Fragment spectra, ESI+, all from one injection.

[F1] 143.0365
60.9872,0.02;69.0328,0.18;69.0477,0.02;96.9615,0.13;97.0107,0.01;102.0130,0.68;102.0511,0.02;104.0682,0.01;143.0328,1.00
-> Unassigned. It comes off at 289 s.

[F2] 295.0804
115.0511,0.05;128.0355,0.06;137.0190,0.04;205.0500,0.41 (C11H9O4+ (loss of C3H6O3));221.0814,0.10 (C12H13O4+ (loss of C2H2O3));231.0654,0.09 (C13H11O4+ (loss of CH2O2 + H2O));249.0055,0.04;249.0764,1.00 (C13H13O5+ (loss of CH2O2));277.0706,0.08 (C14H13O6+ (loss of H2O));295.0831,0.20 (precursor)
-> Ion C14H15O7+, likely [M+H]+ of C14H14O7; structure open. Likely class: Isocoumarins and derivatives. It comes off at 293 s.
Structure candidates for C14H14O7 [M+H]+, most likely first: COc1cc(OC)c2c(=O)oc(CC(O)C(=O)O)cc2c1: 0.08; COc1cc2cc(CC(O)C(=O)O)oc(=O)c2cc1OC (in silico): 0.03; none of these: 0.89

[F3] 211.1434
68.0488,0.05 (C4H6N+);69.0560,0.05;80.0498,0.05 (C5H6N+);81.0447,0.06 (C4H5N2+);95.0601,0.21 (C5H7N2+);123.0544,0.09 (C6H7N2O+ (loss of C5H12O));123.0914,0.13 (C7H11N2+ (loss of C4H8O2));135.0916,0.06 (C8H11N2+ (loss of C3H8O2));136.0620,0.11 (C7H8N2O+•);151.0861,1.00 (C8H11N2O+ (loss of C3H8O))
-> Ion C11H19N2O2+, likely [M+H]+ of C11H18N2O2; structure open. Likely class: Diazines. It comes off at 295 s.
Structure candidates for C11H18N2O2 [M+H]+, most likely first: 1-hydroxy-3-(2-methylpropyl)-6-propan-2-ylpyrazin-2-one, CC(C)Cc1ncc(C(C)C)n(O)c1=O: 0.11; CC(C)Cc1ncc(C(C)CO)[nH]c1=O (in silico): 0.06; none of these: 0.83

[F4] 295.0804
59.0492,0.05 (C3H7O+);151.0746,0.03;177.0549,0.03;205.0488,0.34 (C11H9O4+ (loss of C3H6O3));206.0576,0.02;220.0736,0.04;221.0813,0.26 (C12H13O4+ (loss of C2H2O3));249.0756,1.00 (C13H13O5+ (loss of CH2O2));259.0597,0.12 (C14H11O5+ (loss of 2 H2O));295.0774,0.10 (precursor)
-> Ion C14H15O7+, likely [M+H]+ of C14H14O7; structure open. Likely class: Isocoumarins and derivatives. It comes off at 295 s.
Structure candidates for C14H14O7 [M+H]+, most likely first: COc1cc(OC)c2c(=O)oc(CC(O)C(=O)O)cc2c1: 0.08; COc1cc2cc(CC(O)C(=O)O)oc(=O)c2cc1OC (in silico): 0.03; none of these: 0.89

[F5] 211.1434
84.0449,0.25 (C4H6NO+);84.0807,0.22 (C5H10N+);124.1003,0.22;127.0860,0.33 (C6H11N2O+ (loss of C5H8O));136.0650,0.20;149.0979,0.26;151.0855,0.80 (C8H11N2O+ (loss of C3H8O));182.1041,0.54 (C9H14N2O2+•);193.1318,0.54 (C11H17N2O+ (loss of H2O));211.1428,1.00 (precursor)
-> Ion C11H19N2O2+, likely [M+H]+ of C11H18N2O2; structure open. It comes off at 297 s.
Structure candidates for C11H18N2O2 [M+H]+, most likely first: CCN(CCO)c1cc(C)c(N)c(O)c1 (in silico): 0.11; CCN(CCO)c1cc(C)c(N)cc1O (in silico): 0.03; none of these: 0.86

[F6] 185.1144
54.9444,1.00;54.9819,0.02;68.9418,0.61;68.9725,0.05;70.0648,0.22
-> Not annotated. It comes off at 303 s.

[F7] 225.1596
41.0376,0.13 (C3H5+);68.0490,0.09 (C4H6N+);77.0387,0.07 (C6H5+);81.0569,0.09;94.0276,0.15 (C5H4NO+);94.0649,0.07 (C6H8N+);96.0797,0.07 (C6H10N+);109.0743,0.08;137.0708,1.00 (C7H9N2O+ (loss of C5H12O));149.0715,0.09
-> Ion C12H21N2O2+, likely [M+H]+ of C12H20N2O2; structure open. It comes off at 304 s.

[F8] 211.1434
82.0649,0.06 (C5H8N+);109.0764,0.05 (C6H9N2+);137.0696,0.07 (C7H9N2O+ (loss of C4H10O));150.0761,0.12;151.0865,1.00 (C8H11N2O+ (loss of C3H8O));153.0635,0.09;165.1383,0.06 (C10H17N2+ (loss of CH2O2));178.1103,0.16 (C10H14N2O+•);193.1329,0.51 (C11H17N2O+ (loss of H2O));211.1427,0.26 (precursor)
-> Ion C11H19N2O2+, likely [M+H]+ of C11H18N2O2; structure open. Likely class: Diazines. It comes off at 304 s.
Structure candidates for C11H18N2O2 [M+H]+, most likely first: CC(C)Cc1ncc(C(C)(C)O)[nH]c1=O: 0.40; 1-hydroxy-6-(2-methylpropyl)-3-propan-2-ylpyrazin-2-one, CC(C)Cc1cnc(C(C)C)c(=O)n1O: 0.04; none of these: 0.56

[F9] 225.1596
41.0375,0.11 (C3H5+);42.0325,0.14;53.0380,0.12 (C4H5+);80.0495,0.13 (C5H6N+);81.0571,0.11;108.0672,0.13 (C6H8N2+•);109.0766,0.32 (C6H9N2+);110.0588,0.09 (C6H8NO+);137.0708,1.00 (C7H9N2O+ (loss of C5H12O));149.0707,0.15
-> Ion C12H21N2O2+, likely [M+H]+ of C12H20N2O2; structure open. It comes off at 305 s.

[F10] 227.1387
85.0382,0.06;98.9615,0.03;137.0701,0.03 (C7H9N2O+ (loss of C4H10O2));138.0789,0.05 (C7H10N2O+•);153.0652,0.06 (C7H9N2O2+ (loss of C4H10O));155.0813,0.27 (C7H11N2O2+ (loss of C4H8O));169.0967,0.13 (C8H13N2O2+ (loss of C3H6O));209.1286,0.14 (C11H17N2O2+ (loss of H2O));209.1546,0.03;227.1387,1.00 (precursor)
-> Ion C11H19N2O3+, likely [M+H]+ of C11H18N2O3; structure open. Likely class: Diazines. It comes off at 310 s.
Structure candidates for C11H18N2O3 [M+H]+, most likely first: Mutaaspergillic acid, CC(C)Cc1ncc(C(C)(C)O)n(O)c1=O: 0.24; Cyclo-(L-Pro-4-OH-Leu), CC(C)(O)CC1NC(=O)C2CCCN2C1=O: 0.05; none of these: 0.71

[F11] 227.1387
82.0652,0.35 (C5H8N+);137.0704,0.18 (C7H9N2O+ (loss of C4H10O2));138.0789,1.00 (C7H10N2O+•);151.0865,0.19 (C8H11N2O+ (loss of C3H8O2));152.0941,0.14 (C8H12N2O+•);155.0818,0.46 (C7H11N2O2+ (loss of C4H8O));169.0961,0.22 (C8H13N2O2+ (loss of C3H6O));177.1015,0.12 (C10H13N2O+ (loss of CH6O2));191.1181,0.17 (C11H15N2O+ (loss of 2 H2O));209.1286,0.14 (C11H17N2O2+ (loss of H2O))
-> Ion C11H19N2O3+, likely [M+H]+ of C11H18N2O3; structure open. It comes off at 310 s.

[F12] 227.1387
86.0957,0.06 (C5H12N+);109.0745,0.03;122.0593,0.03 (C7H8NO+);137.0710,0.04 (C7H9N2O+ (loss of C4H10O2));155.0811,0.13 (C7H11N2O2+ (loss of C4H8O));167.0818,0.04 (C8H11N2O2+ (loss of C3H8O));181.1290,0.02;207.9053,0.02;209.1279,0.14 (C11H17N2O2+ (loss of H2O));227.1395,1.00 (precursor)
-> Ion C11H19N2O3+, likely [M+H]+ of C11H18N2O3; structure open. It comes off at 311 s.
Structure candidates for C11H18N2O3 [M+H]+, most likely first: CC(C)Cc1c(=O)n(O)c(C(C)C)c[n+]1[O-]: 0.14; none of these: 0.86

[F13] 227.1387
82.0647,0.49 (C5H8N+);85.0391,0.25 (C3H5N2O+);123.0540,0.43 (C6H7N2O+);137.0712,0.30 (C7H9N2O+ (loss of C4H10O2));138.0778,0.67 (C7H10N2O+•);152.0922,0.32;155.0807,1.00 (C7H11N2O2+ (loss of C4H8O));169.0966,0.27 (C8H13N2O2+ (loss of C3H6O));209.1288,0.38 (C11H17N2O2+ (loss of H2O));227.1400,0.46 (precursor)
-> Ion C11H19N2O3+, likely [M+H]+ of C11H18N2O3; structure open. Likely class: Diazines. It comes off at 311 s.

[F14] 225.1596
86.0960,0.14 (C5H12N+);110.0965,0.14 (C7H12N+);112.0753,0.15 (C6H10NO+);123.0547,0.24 (C6H7N2O+);165.1032,0.45;169.0961,0.18 (C8H13N2O2+ (loss of C4H8));182.1051,0.20 (C9H14N2O2+•);183.1131,0.45 (C9H15N2O2+ (loss of C3H6));207.1477,0.25 (C12H19N2O+ (loss of H2O));225.1604,1.00 (precursor)
-> Ion C12H21N2O2+, likely [M+H]+ of C12H20N2O2; structure open. It comes off at 312 s.
Structure candidates for C12H20N2O2 [M+H]+, most likely first: Neoaspergillic acid, CC(C)Cc1ncc(CC(C)C)[n+]([O-])c1O: 0.20; Aspergillic acid, CCC(C)c1cnc(CC(C)C)c(=O)n1O: 0.16; Ochramide A, CC(C)Cc1cnc(C(O)C(C)C)c(=O)[nH]1: 0.05; none of these: 0.59

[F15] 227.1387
82.0648,0.68 (C5H8N+);96.0793,0.51;110.0466,0.76 (C5H6N2O+•);123.0539,0.46 (C6H7N2O+);137.0707,1.00 (C7H9N2O+ (loss of C4H10O2));138.0787,0.92 (C7H10N2O+•);152.0942,0.69 (C8H12N2O+•);155.0818,0.76 (C7H11N2O2+ (loss of C4H8O));169.0970,0.63 (C8H13N2O2+ (loss of C3H6O));170.1010,0.64
-> Ion C11H19N2O3+, likely [M+H]+ of C11H18N2O3; structure open. It comes off at 314 s.

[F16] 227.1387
82.0656,0.27 (C5H8N+);85.0377,0.29;109.0378,0.33;137.0700,0.38 (C7H9N2O+ (loss of C4H10O2));138.0775,0.77 (C7H10N2O+•);152.0940,0.29 (C8H12N2O+•);155.0815,1.00 (C7H11N2O2+ (loss of C4H8O));168.8898,0.28;169.0934,0.27;192.1271,0.41
-> Ion C11H19N2O3+, likely [M+H]+ of C11H18N2O3; structure open. It comes off at 315 s.

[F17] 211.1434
55.0534,0.67 (C4H7+);69.0446,0.43 (C3H5N2+);70.0648,0.45 (C4H8N+);77.0388,0.59 (C6H5+);81.0693,0.42 (C6H9+);123.0553,0.53 (C6H7N2O+ (loss of C5H12O));135.0914,1.00 (C8H11N2+ (loss of C3H8O2));149.0703,0.58 (C8H9N2O+ (loss of C3H10O));149.1056,0.66;164.0936,0.51 (C9H12N2O+•)
-> Ion C11H19N2O2+, likely [M+H]+ of C11H18N2O2; structure open. It comes off at 319 s.
Structure candidates for C11H18N2O2 [M+H]+, most likely first: CCC(C)c1ncc(C(C)(C)O)[nH]c1=O (in silico): 0.06; CCC(C)(O)c1cnc(C(C)C)c(=O)[nH]1 (in silico): 0.06; none of these: 0.88

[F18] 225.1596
147.0225,0.02;165.1026,0.02;169.0955,0.05;181.1355,0.11;206.9948,0.04;207.1497,1.00 (C12H19N2O+ (loss of H2O));207.8505,0.01;208.0955,0.04;210.0185,0.01;225.1595,0.95 (precursor)
-> Ion formula C12H21N2O2+; adduct and structure open. It comes off at 319 s.

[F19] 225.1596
68.0494,0.07 (C4H6N+);94.0644,0.08 (C6H8N+);94.0737,0.09;95.0597,0.08 (C5H7N2+);123.0545,0.13 (C6H7N2O+);149.1086,0.08;165.1026,0.31 (C9H13N2O+ (loss of C3H8O));167.1174,0.07 (C9H15N2O+ (loss of C3H6O));207.1493,1.00 (C12H19N2O+ (loss of H2O));225.1605,0.12 (precursor)
-> Ion formula probably C12H21N2O2+. It comes off at 325 s.

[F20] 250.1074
43.0180,0.08 (C2H3O+);91.0540,0.35 (C7H7+);114.0545,0.09 (C5H8NO2+);129.0677,0.09;147.0805,1.00 (C10H11O+);164.1079,0.07;188.1055,0.05 (C12H14NO+ (loss of CH2O3));190.0850,0.09 (C11H12NO2+ (loss of C2H4O2));232.0966,0.49 (C13H14NO3+ (loss of H2O));250.1078,0.34 (precursor)
-> Ion C13H16NO4+, likely [M+H]+ of C13H15NO4; structure open. It comes off at 326 s.

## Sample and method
Species: Aspergillus section Flavi
MS platform: Agilent Quadrupole Time-of-Flight LC/MS
Study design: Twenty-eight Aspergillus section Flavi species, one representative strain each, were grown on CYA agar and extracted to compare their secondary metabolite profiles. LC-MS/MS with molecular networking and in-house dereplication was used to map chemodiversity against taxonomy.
Sample metadata: extract: isopropanol:ethyl acetate (1:3) with 1% formic acid; material: agar culture plugs; medium: Czapek yeast agar (CYA); time: 7 days
Data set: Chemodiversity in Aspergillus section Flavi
